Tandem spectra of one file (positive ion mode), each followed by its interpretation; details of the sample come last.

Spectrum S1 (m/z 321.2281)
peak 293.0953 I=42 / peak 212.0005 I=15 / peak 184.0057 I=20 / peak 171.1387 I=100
Likely formula C16H32O6 ([M+H]+, ion C16H33O6+). Class: Fatty Acyls. (p = 0.99). tR 4.1 min.
Possible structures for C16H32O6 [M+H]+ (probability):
- 2-[2-[2-(2-hydroxyethoxy)ethoxy]ethoxy]ethyl octanoate, CCCCCCCC(=O)OCCOCCOCCOCCO, p=45%
- CCCCC(CC)C(=O)OCCOCCOCCOCCO, p=5%
- not listed, p=50%
Assigned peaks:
- 171.1387 = C10H19O2+

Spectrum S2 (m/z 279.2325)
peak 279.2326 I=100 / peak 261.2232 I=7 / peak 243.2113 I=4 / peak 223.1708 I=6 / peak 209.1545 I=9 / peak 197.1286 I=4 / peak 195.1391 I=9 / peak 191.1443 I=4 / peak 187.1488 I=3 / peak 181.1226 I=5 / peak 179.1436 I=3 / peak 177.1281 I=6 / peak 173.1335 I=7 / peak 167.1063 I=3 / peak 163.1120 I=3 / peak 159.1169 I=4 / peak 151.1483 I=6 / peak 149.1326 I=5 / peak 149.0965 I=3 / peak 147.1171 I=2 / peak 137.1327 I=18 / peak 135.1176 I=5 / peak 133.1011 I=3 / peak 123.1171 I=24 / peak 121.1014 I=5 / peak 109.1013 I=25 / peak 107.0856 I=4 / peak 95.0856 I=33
Ion formula C18H31O2+; adduct and structure open. (p = 1.00). tR 4.3 min.
Assigned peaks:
- 279.2326 = C18H31O2+ (precursor)
- 243.2113 = C18H27+
- 223.1708 = C14H23O2+
- 209.1545 = C13H21O2+
- 195.1391 = C12H19O2+
- 191.1443 = C13H19O+
- 181.1226 = C11H17O2+
- 179.1436 = C12H19O+
- 177.1281 = C12H17O+
- 167.1063 = C10H15O2+
- 163.1120 = C11H15O+
- 151.1483 = C11H19+
- 149.1326 = C11H17+
- 149.0965 = C10H13O+
- 147.1171 = C11H15+
- 137.1327 = C10H17+
- 135.1176 = C10H15+
- 133.1011 = C10H13+
- 123.1171 = C9H15+
- 121.1014 = C9H13+
- 109.1013 = C8H13+
- 107.0856 = C8H11+
- 95.0856 = C7H11+

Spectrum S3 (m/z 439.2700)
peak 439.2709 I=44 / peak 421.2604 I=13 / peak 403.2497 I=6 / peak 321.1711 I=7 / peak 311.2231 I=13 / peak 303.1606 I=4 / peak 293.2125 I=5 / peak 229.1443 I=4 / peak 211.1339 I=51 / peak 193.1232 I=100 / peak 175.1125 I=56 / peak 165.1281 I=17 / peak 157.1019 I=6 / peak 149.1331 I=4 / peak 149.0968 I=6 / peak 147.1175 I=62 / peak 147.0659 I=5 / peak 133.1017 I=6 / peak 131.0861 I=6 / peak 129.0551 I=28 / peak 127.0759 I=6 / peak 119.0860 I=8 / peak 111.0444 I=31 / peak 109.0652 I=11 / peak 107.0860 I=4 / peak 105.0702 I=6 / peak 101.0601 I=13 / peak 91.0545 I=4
Ion formula C24H39O7+; adduct and structure open. (p = 0.96). tR 4.8 min.
Assigned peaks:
- 439.2709 = C24H39O7+ (precursor)
- 421.2604 = C24H37O6+
- 403.2497 = C24H35O5+
- 321.1711 = C18H25O5+
- 311.2231 = C18H31O4+
- 293.2125 = C18H29O3+
- 229.1443 = C12H21O4+
- 211.1339 = C12H19O3+
- 193.1232 = C12H17O2+
- 175.1125 = C12H15O+
- 165.1281 = C11H17O+
- 157.1019 = C12H13+
- 149.0968 = C10H13O+
- 147.1175 = C11H15+
- 147.0659 = C6H11O4+
- 133.1017 = C10H13+
- 131.0861 = C10H11+
- 129.0551 = C6H9O3+
- 127.0759 = C7H11O2+
- 119.0860 = C9H11+
- 111.0444 = C6H7O2+
- 109.0652 = C7H9O+
- 105.0702 = C8H9+
- 101.0601 = C5H9O2+

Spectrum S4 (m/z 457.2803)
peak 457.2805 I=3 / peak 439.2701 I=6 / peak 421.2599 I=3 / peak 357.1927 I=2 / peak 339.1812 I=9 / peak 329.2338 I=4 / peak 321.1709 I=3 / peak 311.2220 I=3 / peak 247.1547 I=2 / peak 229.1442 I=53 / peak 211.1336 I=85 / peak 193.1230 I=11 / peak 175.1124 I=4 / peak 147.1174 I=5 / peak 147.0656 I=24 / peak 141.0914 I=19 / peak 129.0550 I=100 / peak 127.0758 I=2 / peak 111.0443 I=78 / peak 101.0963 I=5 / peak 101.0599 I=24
Tentative composition C24H41O8+. (p = 0.82). tR 5.0 min.
Assigned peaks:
- 457.2805 = C24H41O8+ (precursor)
- 439.2701 = C24H39O7+
- 339.1812 = C18H27O6+
- 229.1442 = C12H21O4+
- 211.1336 = C12H19O3+
- 193.1230 = C12H17O2+
- 175.1124 = C12H15O+
- 147.1174 = C11H15+
- 147.0656 = C6H11O4+
- 141.0914 = C8H13O2+
- 129.0550 = C6H9O3+
- 111.0443 = C6H7O2+
- 101.0963 = C6H13O+
- 101.0599 = C5H9O2+

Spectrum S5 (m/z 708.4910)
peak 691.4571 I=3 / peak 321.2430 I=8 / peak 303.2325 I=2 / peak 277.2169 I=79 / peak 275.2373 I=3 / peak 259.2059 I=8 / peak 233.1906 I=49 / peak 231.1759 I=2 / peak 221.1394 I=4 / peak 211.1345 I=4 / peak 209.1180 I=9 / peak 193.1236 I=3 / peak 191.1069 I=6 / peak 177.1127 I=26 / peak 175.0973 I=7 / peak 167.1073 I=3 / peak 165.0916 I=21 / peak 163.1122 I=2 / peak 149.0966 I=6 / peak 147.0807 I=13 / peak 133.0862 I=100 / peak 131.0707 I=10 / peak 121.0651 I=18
Likely formula C36H66O12 ([M+NH4]+, ion C36H70NO12+). (p = 0.90). tR 5.7 min.
Possible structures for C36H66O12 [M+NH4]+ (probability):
- Octoxynol-11, CC(C)(C)CC(C)(C)c1ccc(OCCOCCOCCOCCOCCOCCOCCOCCOCCOCCOCCO)cc1, p=44%
- CCCCCCCCc1ccc(OCCOCCOCCOCCOCCOCCOCCOCCOCCOCCOCCO)cc1, p=20%
- not listed, p=36%
Assigned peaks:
- 321.2430 = C20H33O3+
- 277.2169 = C18H29O2+
- 259.2059 = C18H27O+
- 233.1906 = C16H25O+
- 221.1394 = C10H21O5+
- 209.1180 = C12H17O3+
- 191.1069 = C12H15O2+
- 177.1127 = C8H17O4+
- 175.0973 = C8H15O4+
- 165.0916 = C10H13O2+
- 149.0966 = C10H13O+
- 147.0807 = C10H11O+
- 133.0862 = C6H13O3+
- 131.0707 = C6H11O3+
- 121.0651 = C8H9O+

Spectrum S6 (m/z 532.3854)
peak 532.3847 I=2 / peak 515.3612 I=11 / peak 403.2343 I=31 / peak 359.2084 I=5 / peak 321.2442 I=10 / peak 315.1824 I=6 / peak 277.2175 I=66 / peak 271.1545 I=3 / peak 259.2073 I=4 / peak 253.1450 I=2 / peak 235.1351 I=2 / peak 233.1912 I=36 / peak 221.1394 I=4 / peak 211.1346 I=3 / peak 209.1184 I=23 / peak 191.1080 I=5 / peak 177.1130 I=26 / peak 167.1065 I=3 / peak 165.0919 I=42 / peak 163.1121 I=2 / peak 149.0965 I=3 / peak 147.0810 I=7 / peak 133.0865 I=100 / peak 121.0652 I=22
Ion formula C28H54NO8+; adduct and structure open. Class: Benzene and substituted derivatives. (p = 1.00). tR 6.0 min.
Assigned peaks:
- 532.3847 = C28H54NO8+ (precursor)
- 515.3612 = C28H51O8+
- 403.2343 = C20H35O8+
- 359.2084 = C18H31O7+
- 277.2175 = C18H29O2+
- 259.2073 = C18H27O+
- 233.1912 = C16H25O+
- 209.1184 = C12H17O3+
- 191.1080 = C12H15O2+
- 165.0919 = C10H13O2+
- 147.0810 = C10H11O+
- 121.0652 = C8H9O+

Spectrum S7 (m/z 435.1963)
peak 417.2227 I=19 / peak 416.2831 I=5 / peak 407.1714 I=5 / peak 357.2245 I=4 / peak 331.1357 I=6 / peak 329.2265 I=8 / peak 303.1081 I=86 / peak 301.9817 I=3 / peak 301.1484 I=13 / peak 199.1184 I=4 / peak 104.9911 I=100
Unknown. tR 6.1 min.

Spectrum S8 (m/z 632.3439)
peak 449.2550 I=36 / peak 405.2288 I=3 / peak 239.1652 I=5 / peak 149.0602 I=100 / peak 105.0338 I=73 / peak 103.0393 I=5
Likely formula C34H46O10 ([M+NH4]+, ion C34H50NO10+). Class: Benzene and substituted derivatives. (p = 0.95). tR 6.2 min.
Possible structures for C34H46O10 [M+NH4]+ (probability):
- O=C(CCCCCCCCCCC(=O)OCCOCCOC(=O)c1ccccc1)OCCOCCOC(=O)c1ccccc1 (in silico), p=21%
- not listed, p=79%
Assigned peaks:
- 449.2550 = C25H37O7+
- 239.1652 = C14H23O3+
- 149.0602 = C9H9O2+
- 105.0338 = C7H5O+
- 103.0393 = C4H7O3+

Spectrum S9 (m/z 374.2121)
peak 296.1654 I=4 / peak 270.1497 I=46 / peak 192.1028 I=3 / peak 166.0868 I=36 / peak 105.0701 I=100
Ion formula C25H28NO2+; adduct and structure open. (p = 0.98). tR 6.9 min.
Assigned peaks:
- 296.1654 = C19H22NO2+
- 270.1497 = C17H20NO2+
- 166.0868 = C9H12NO2+
- 105.0701 = C8H9+

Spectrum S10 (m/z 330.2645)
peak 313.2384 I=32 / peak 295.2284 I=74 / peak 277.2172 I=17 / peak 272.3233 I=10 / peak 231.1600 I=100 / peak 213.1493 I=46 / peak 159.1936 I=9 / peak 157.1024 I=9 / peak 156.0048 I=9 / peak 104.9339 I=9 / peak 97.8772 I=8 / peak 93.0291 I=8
Ion formula C18H36NO4+; adduct and structure open. (p = 1.00). tR 7.0 min.
Assigned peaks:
- 313.2384 = C18H33O4+
- 295.2284 = C18H31O3+
- 277.2172 = C18H29O2+
- 231.1600 = C12H23O4+
- 213.1493 = C12H21O3+
- 157.1024 = C12H13+

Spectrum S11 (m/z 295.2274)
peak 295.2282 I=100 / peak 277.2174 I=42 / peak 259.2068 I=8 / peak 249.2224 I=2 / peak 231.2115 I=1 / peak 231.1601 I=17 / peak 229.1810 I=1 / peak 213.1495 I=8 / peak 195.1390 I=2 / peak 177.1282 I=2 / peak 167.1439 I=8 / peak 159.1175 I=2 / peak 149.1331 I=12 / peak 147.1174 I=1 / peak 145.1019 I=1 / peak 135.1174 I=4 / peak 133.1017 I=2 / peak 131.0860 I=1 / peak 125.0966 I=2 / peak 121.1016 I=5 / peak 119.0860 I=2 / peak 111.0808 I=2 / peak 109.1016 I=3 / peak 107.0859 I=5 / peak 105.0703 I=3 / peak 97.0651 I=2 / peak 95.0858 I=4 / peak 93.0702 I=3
Ion formula C18H31O3+; adduct and structure open. (p = 1.00) Co-elutes with S10, which gives this ion as a fragment: possibly formed in the source. tR 7.0 min.
Assigned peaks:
- 295.2282 = C18H31O3+ (precursor)
- 277.2174 = C18H29O2+
- 259.2068 = C18H27O+
- 249.2224 = C17H29O+
- 213.1495 = C12H21O3+
- 195.1390 = C12H19O2+
- 167.1439 = C11H19O+
- 159.1175 = C12H15+
- 149.1331 = C11H17+
- 135.1174 = C10H15+
- 133.1017 = C10H13+
- 125.0966 = C8H13O+
- 121.1016 = C9H13+
- 111.0808 = C7H11O+
- 109.1016 = C8H13+
- 107.0859 = C8H11+
- 105.0703 = C8H9+
- 97.0651 = C6H9O+
- 95.0858 = C7H11+
- 93.0702 = C7H9+

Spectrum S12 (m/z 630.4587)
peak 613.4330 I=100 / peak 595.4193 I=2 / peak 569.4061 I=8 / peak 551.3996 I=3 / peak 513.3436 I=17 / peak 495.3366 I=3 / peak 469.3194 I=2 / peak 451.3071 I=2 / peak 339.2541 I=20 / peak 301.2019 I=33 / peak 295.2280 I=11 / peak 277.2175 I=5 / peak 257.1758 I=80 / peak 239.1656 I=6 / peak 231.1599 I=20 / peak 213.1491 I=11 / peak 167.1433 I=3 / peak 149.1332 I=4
Formula only (level 4): C34H60O9, [M+NH4]+. tR 8.5 min.
Assigned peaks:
- 613.4330 = C34H61O9+
- 569.4061 = C32H57O8+
- 513.3436 = C28H49O8+
- 339.2541 = C20H35O4+
- 301.2019 = C16H29O5+
- 295.2280 = C18H31O3+
- 277.2175 = C18H29O2+
- 257.1758 = C14H25O4+
- 239.1656 = C14H23O3+
- 231.1599 = C12H23O4+
- 213.1491 = C12H21O3+

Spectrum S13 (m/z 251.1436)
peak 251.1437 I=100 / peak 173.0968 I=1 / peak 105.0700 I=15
Ion formula C18H19O+; adduct and structure open. (p = 0.98). tR 8.6 min.
Assigned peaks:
- 251.1437 = C18H19O+ (precursor)
- 105.0700 = C8H9+

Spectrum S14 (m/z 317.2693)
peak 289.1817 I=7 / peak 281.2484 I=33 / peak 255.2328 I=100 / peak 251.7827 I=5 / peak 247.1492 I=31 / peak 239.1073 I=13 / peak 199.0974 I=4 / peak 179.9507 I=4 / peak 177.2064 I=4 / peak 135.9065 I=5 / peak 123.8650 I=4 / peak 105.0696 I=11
Likely formula C18H36O4 ([M+H]+, ion C18H37O4+). (p = 0.97). tR 8.6 min.
Possible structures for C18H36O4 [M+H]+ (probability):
- 2-(2-hydroxyethoxy)ethyl tetradecanoate, CCCCCCCCCCCCCC(=O)OCCOCCO, p=27%
- not listed, p=73%
Assigned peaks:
- 281.2484 = C18H33O2+
- 255.2328 = C16H31O2+
- 105.0696 = C8H9+

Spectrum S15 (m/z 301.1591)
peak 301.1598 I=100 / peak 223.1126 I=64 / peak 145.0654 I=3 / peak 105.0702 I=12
Ion formula C22H21O+; adduct and structure open. (p = 0.97). tR 8.7 min.
Assigned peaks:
- 301.1598 = C22H21O+ (precursor)
- 223.1126 = C16H15O+
- 145.0654 = C10H9O+
- 105.0702 = C8H9+

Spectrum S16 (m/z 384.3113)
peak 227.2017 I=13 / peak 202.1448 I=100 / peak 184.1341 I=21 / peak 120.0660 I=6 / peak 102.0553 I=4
Ion formula C22H42NO4+; adduct and structure open. (p = 0.98). tR 9.1 min.
Assigned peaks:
- 227.2017 = C14H27O2+
- 202.1448 = C10H20NO3+
- 184.1341 = C10H18NO2+
- 120.0660 = C4H10NO3+

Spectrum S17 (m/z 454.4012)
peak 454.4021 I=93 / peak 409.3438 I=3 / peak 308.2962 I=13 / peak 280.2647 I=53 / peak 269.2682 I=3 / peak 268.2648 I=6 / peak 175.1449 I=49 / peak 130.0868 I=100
Tentative composition C26H52N3O3+. (p = 0.82). tR 9.3 min.
Assigned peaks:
- 454.4021 = C26H52N3O3+ (precursor)
- 308.2962 = C20H38NO+
- 280.2647 = C18H34NO+
- 268.2648 = C17H34NO+
- 175.1449 = C8H19N2O2+
- 130.0868 = C6H12NO2+

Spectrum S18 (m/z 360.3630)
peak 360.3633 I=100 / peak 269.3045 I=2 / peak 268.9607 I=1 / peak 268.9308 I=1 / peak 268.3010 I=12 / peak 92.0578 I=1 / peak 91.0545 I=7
Cetalkonium, CCCCCCCCCCCCCCCC[N+](C)(C)Cc1ccccc1 or a close isomer (C25H46N, [M]+). Class: Benzene and substituted derivatives. (p = 0.97). tR 9.3 min.
Possible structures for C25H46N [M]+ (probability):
- Cetalkonium, CCCCCCCCCCCCCCCC[N+](C)(C)Cc1ccccc1, p=97%
- not listed, p=3%
Assigned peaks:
- 360.3633 = C25H46N+ (precursor)
- 268.3010 = C18H38N+
- 91.0545 = C7H7+

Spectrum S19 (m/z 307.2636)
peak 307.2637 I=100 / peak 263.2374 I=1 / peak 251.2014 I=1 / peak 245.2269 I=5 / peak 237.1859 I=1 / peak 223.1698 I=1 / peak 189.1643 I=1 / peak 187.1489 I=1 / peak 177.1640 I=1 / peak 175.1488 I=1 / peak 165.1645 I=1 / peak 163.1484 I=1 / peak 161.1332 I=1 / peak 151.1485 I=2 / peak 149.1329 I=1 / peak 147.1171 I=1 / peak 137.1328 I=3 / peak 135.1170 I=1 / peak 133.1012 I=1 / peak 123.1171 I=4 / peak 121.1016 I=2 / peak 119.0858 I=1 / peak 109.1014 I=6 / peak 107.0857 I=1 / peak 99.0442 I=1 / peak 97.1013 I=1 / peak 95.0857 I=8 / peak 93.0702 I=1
Ion formula C20H35O2+; adduct and structure open. (p = 1.00). tR 9.4 min.
Assigned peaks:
- 307.2637 = C20H35O2+ (precursor)
- 263.2374 = C18H31O+
- 251.2014 = C16H27O2+
- 245.2269 = C18H29+
- 237.1859 = C15H25O2+
- 223.1698 = C14H23O2+
- 189.1643 = C14H21+
- 177.1640 = C13H21+
- 175.1488 = C13H19+
- 165.1645 = C12H21+
- 163.1484 = C12H19+
- 161.1332 = C12H17+
- 151.1485 = C11H19+
- 149.1329 = C11H17+
- 147.1171 = C11H15+
- 137.1328 = C10H17+
- 135.1170 = C10H15+
- 133.1012 = C10H13+
- 123.1171 = C9H15+
- 121.1016 = C9H13+
- 119.0858 = C9H11+
- 109.1014 = C8H13+
- 107.0857 = C8H11+
- 99.0442 = C5H7O2+
- 97.1013 = C7H13+
- 95.0857 = C7H11+
- 93.0702 = C7H9+

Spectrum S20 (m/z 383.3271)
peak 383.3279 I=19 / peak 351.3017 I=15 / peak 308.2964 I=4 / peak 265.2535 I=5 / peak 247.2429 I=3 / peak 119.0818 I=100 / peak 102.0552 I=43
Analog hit: FA 18:1 amide of threonine | [M+H]+ | delta -0.9840 | +HN -O. 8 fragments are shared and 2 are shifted. Likely C22H42N2O3, observed as [M+H]+. Suggests O replaced by NH (such as acid to amide). The formula is firmer than the structure. tR 9.6 min.
Assigned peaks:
- 383.3279 = C22H43N2O3+ (precursor)
- 265.2535 = C18H33O+
- 247.2429 = C18H31+
- 119.0818 = C4H11N2O2+
- 102.0552 = C4H8NO2+

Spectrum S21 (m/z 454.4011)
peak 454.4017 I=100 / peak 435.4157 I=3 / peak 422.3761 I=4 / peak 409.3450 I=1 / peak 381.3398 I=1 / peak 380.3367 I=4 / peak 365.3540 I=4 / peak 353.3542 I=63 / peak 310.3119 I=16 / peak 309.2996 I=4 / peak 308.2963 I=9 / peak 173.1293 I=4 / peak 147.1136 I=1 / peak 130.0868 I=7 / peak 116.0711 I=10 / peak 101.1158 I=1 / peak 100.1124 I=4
Tentative composition C26H52N3O3+. (p = 0.79). tR 9.7 min.
Assigned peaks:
- 454.4017 = C26H52N3O3+ (precursor)
- 422.3761 = C25H48N3O2+
- 365.3540 = C23H45N2O+
- 353.3542 = C22H45N2O+
- 310.3119 = C20H40NO+
- 308.2963 = C20H38NO+
- 173.1293 = C8H17N2O2+
- 130.0868 = C6H12NO2+
- 116.0711 = C5H10NO2+
- 100.1124 = C6H14N+

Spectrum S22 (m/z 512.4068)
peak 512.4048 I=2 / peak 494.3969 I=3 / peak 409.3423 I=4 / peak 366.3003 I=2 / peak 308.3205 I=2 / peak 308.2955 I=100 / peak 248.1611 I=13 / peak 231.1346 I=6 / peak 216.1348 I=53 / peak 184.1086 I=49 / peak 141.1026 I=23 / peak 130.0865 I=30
Tentative composition C28H54N3O5+. (p = 0.68). tR 9.9 min.
Assigned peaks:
- 512.4048 = C28H54N3O5+ (precursor)
- 409.3423 = C24H45N2O3+
- 308.2955 = C20H38NO+
- 248.1611 = C10H22N3O4+
- 231.1346 = C10H19N2O4+
- 216.1348 = C9H18N3O3+
- 184.1086 = C8H14N3O2+
- 141.1026 = C7H13N2O+
- 130.0865 = C6H12NO2+

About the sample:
Organism: Homo sapiens
Mass spectrometer: LTQ Orbitrap Velos
Preparation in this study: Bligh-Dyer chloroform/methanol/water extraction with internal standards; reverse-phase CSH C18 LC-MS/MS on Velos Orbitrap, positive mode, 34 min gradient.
Treatment: SARS-CoV-2 infection (USA-WA1/2020)
Material: cells
Strain: HEK293T-ACE2
Study: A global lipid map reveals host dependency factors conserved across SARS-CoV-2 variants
